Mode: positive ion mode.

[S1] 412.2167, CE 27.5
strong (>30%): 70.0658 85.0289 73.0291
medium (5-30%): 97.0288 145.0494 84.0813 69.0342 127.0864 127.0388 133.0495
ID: The ion is C17H34NO10+.

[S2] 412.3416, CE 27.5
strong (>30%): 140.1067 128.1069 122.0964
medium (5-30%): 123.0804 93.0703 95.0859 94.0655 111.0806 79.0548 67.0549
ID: The ion is C24H46NO4+.

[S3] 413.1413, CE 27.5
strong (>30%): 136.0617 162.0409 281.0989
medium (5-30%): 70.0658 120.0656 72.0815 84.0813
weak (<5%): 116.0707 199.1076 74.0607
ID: [M+H]+ of C15H20N6O8. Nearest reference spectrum N6-Threonylcarbamoyladenosine, c1(NC(=O)NC(C(=O)O)C(C)O)ncnc2c1ncn2C1OC(CO)C(O)C1O; the fit is partial, so an isomer is as likely.

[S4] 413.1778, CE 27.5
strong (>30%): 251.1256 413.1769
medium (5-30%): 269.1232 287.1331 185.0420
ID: C18H30NaO9+; most likely C18H30O9 as [M+Na]+. No structure assigned.

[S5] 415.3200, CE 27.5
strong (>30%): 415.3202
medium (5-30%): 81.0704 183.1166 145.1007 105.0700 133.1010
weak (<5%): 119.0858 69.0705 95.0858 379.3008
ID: The ion is C27H43O3+.

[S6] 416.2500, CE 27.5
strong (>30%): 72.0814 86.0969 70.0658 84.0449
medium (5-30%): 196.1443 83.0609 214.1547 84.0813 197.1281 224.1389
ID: C18H34N5O6+; most likely C18H33N5O6 as [M+H]+. No structure assigned.
Structure candidates for C18H33N5O6 [M+H]+, most likely first: CC(C)CC(NC(=O)C(N)CCC(N)=O)C(=O)NC(C(=O)NCC(=O)O)C(C)C (in silico) 10% | CCC(C)C(NC(=O)C(N)CCC(N)=O)C(=O)NC(C(=O)NCC(=O)O)C(C)C (in silico) 8% | not listed 82%

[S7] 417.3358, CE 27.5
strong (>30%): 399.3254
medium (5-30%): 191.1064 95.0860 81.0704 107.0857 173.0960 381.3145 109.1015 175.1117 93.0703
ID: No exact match. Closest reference: cholestan-6-oxo-3,5-diol (LMST01010126), CC(C)CCCC(C)C1CCC2C3CC(=O)C4(O)CC(O)CCC4(C)C3CCC12C ([M+H-H2O]+ 401.3414), shifted by +15.9949 (+O). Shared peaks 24, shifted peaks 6. Ion formula C27H45O3+. The scaffold is a hypothesis.

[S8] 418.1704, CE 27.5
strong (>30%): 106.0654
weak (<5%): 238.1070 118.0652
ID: The ion is C18H28NO10+.

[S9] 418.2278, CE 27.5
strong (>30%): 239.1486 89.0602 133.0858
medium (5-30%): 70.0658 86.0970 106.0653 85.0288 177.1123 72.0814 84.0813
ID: C16H36NO11+; most likely C16H32O11 as [M+NH4]+. No structure assigned.
Structure candidates for C16H32O11 [M+NH4]+, most likely first: OCCOCCOCCOCCOCCOC1OC(CO)C(O)C(O)C1O (in silico) 20% | not listed 80%

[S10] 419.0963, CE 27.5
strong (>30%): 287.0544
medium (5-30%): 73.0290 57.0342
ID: Putatively Kaempferol-3-O-arabinoside (C20H18O10, [M+H]+): OC1COC(Oc2c(-c3ccc(O)cc3)oc3cc(O)cc(O)c3c2=O)C(O)C1O No standard was run, so an isomer is possible.

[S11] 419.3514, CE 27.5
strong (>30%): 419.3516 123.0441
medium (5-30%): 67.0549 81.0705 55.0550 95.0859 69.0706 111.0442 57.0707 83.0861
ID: The ion is C27H47O3+.
Structure candidates for C27H46O3 [M+H]+, most likely first: 1-(3,5-dihydroxyphenyl)henicosan-2-one, CCCCCCCCCCCCCCCCCCCC(=O)Cc1cc(O)cc(O)c1 5% | 2-(21-hydroxyhenicos-1-enyl)benzene-1,3-diol, OCCCCCCCCCCCCCCCCCCCC=Cc1c(O)cccc1O 3% | OCCCCCCC=CCCCCCCCCCCCCCc1cc(O)cc(O)c1 (in silico) 3% | not listed 89%

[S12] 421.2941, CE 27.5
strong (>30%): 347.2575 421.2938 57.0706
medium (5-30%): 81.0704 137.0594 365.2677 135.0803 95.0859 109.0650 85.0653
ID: The ion is C25H41O5+.

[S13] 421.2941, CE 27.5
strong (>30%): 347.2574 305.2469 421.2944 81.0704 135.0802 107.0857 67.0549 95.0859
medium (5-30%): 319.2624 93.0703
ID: The ion is C25H41O5+.

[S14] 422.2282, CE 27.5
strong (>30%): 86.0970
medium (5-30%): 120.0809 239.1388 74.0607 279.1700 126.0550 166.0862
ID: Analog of 2-[(2R)-2-[(2R)-2-formamido-4-(methylsulfanyl)butanamido]-4-methylpentanamido]-3-phenylpropanoic acid (CSCCC(NC=O)C(=O)NC(CC(C)C)C(=O)NC(Cc1ccccc1)C(=O)O); mass difference -15.9772, +O -S. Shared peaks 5, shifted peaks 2. That gives C21H31N3O6 ([M+H]+). The scaffold is a hypothesis.

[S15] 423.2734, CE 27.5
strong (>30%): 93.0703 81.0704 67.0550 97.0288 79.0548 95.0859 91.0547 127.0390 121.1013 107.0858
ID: The ion is C24H39O6+.

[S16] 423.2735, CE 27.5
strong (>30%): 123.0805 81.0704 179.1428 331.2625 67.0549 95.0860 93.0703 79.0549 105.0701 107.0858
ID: The ion is C24H39O6+.

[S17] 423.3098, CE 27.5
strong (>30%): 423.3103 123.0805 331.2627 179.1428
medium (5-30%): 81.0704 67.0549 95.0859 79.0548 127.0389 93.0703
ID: C25H43O5+; most likely C25H42O5 as [M+H]+. No structure assigned.
Structure candidates for C25H42O5 [M+H]+, most likely first: CCCCCc1oc(C=CCCCCCCCCC(=O)OCC(O)CO)c(C)c1C (in silico) 16% | not listed 84%

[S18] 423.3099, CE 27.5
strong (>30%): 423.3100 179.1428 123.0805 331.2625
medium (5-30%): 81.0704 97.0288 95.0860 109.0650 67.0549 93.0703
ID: C25H43O5+; most likely C25H42O5 as [M+H]+. No structure assigned.
Structure candidates for C25H42O5 [M+H]+, most likely first: CCCCCc1oc(C=CCCCCCCCCC(=O)OCC(O)CO)c(C)c1C (in silico) 16% | not listed 84%

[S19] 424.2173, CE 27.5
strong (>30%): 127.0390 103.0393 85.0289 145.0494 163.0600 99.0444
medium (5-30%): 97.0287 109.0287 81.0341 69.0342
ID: C18H34NO10+; most likely C18H30O10 as [M+NH4]+. No structure assigned.
Structure candidates for C18H30O10 [M+NH4]+, most likely first: CCC=CCCOC1OC(COC(=O)CC(C)(O)CC(=O)O)C(O)C(O)C1O (in silico) 16% | not listed 84%

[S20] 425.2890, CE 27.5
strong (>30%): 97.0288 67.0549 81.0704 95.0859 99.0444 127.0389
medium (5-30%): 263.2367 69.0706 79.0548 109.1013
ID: The ion is C24H41O6+.

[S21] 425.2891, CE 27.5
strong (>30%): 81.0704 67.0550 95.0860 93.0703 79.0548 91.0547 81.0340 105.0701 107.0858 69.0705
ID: The ion is C24H41O6+.

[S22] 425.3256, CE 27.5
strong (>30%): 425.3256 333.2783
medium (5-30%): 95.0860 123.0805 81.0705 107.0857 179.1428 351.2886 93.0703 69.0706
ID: C25H45O5+; most likely C25H44O5 as [M+H]+. No structure assigned. Class: Fatty Acyls.
Structure candidates for C25H44O5 [M+H]+, most likely first: CCCCCc1oc(CCCCCCCCCCC(=O)OCC(O)CO)c(C)c1C (in silico) 8% | CCCCCc1oc(CCCCCCCCCCC(=O)OC(CO)CO)c(C)c1C (in silico) 3% | not listed 89%

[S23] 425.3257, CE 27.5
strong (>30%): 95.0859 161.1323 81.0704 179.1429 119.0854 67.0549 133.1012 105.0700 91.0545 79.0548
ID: The ion is C25H45O5+.

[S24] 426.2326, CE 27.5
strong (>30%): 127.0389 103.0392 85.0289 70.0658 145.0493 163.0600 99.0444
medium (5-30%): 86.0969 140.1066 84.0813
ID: The ion is C18H36NO10+.

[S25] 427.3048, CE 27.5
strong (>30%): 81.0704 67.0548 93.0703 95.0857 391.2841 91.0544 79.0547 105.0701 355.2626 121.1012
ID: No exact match. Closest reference: Lagochilin, CC1CCC2C(C)(CO)C(O)CCC2(C)C12CCC(CO)(CCO)O2 ([M+H]+ 357.2636), shifted by +70.0419 (+C4H6O). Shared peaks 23, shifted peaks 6. So [M+H]+ of C24H42O6. The scaffold is a hypothesis.

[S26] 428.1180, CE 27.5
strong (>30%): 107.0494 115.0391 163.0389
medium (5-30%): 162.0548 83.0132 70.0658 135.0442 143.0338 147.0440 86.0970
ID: Ion formula probably C18H22NO11+.

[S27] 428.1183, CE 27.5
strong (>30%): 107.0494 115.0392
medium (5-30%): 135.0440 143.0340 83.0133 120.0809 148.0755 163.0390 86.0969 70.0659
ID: Ion formula probably C18H22NO11+.

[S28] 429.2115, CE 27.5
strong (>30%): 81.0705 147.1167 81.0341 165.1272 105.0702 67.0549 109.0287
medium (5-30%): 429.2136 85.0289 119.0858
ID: C21H33O9+ fits the precursor and fragments; [M+H]+ of C21H32O9. Structure not assigned.

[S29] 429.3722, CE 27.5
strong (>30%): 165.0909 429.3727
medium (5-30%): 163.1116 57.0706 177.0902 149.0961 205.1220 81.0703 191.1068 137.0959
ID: The ion is C29H49O2+.

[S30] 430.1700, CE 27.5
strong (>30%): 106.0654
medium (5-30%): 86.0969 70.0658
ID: The ion is C19H28NO10+.

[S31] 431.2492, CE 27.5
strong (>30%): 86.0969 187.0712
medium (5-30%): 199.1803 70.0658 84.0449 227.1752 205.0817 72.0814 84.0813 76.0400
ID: C19H35N4O7+; most likely C19H34N4O7 as [M+H]+. No structure assigned. Class: Polypeptides.

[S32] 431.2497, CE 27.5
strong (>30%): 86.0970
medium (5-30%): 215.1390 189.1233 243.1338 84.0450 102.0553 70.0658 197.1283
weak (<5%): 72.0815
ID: C19H35N4O7+; most likely C19H34N4O7 as [M+H]+. No structure assigned.

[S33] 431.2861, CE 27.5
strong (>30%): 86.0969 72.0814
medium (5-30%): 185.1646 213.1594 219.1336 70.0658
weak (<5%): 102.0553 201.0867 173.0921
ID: C20H39N4O6+; most likely C20H38N4O6 as [M+H]+. No structure assigned.

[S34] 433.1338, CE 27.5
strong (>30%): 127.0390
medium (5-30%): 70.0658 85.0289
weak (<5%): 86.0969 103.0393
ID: C18H25O12+; most likely C18H24O12 as [M+H]+. No structure assigned. Class: Saccharolipids.
Structure candidates for C18H24O12 [M+H]+, most likely first: Licoagroside B, Cc1occc(=O)c1OC1OC(COC(=O)CC(C)(O)CC(=O)O)C(O)C(O)C1O 30% | not listed 70%

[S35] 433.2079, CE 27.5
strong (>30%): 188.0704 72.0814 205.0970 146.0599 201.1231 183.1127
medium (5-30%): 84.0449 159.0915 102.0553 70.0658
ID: Level 3: related to the [M+H]+ ion of Neogen, CCC(C)C(N)C(=O)NC(CCC(=O)O)C(=O)NC(Cc1c[nH]c2ccccc12)C(=O)O, with -CH2 (-14.0157 Da). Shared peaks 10, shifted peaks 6. Likely C21H28N4O6, observed as [M+H]+. The formula is firmer than the structure.

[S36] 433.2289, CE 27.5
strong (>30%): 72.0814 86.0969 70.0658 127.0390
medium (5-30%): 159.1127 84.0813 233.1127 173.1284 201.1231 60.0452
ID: C18H33N4O8+; most likely C18H32N4O8 as [M+H]+. No structure assigned.

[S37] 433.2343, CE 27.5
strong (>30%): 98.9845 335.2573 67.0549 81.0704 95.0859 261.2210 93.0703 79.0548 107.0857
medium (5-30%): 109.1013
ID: C21H38O7P+; most likely C21H37O7P as [M+H]+. No structure assigned.

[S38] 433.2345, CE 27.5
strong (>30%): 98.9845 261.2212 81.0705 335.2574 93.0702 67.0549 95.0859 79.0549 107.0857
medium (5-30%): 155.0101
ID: C21H38O7P+; most likely C21H37O7P as [M+H]+. No structure assigned.

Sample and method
Organism listed for the study: Polygonatum cyrtonema
Mass spectrometer: Q Exactive
Project: Reference metabolome of Polygonatum cyrtonema, several tissues, redundant spectra removed
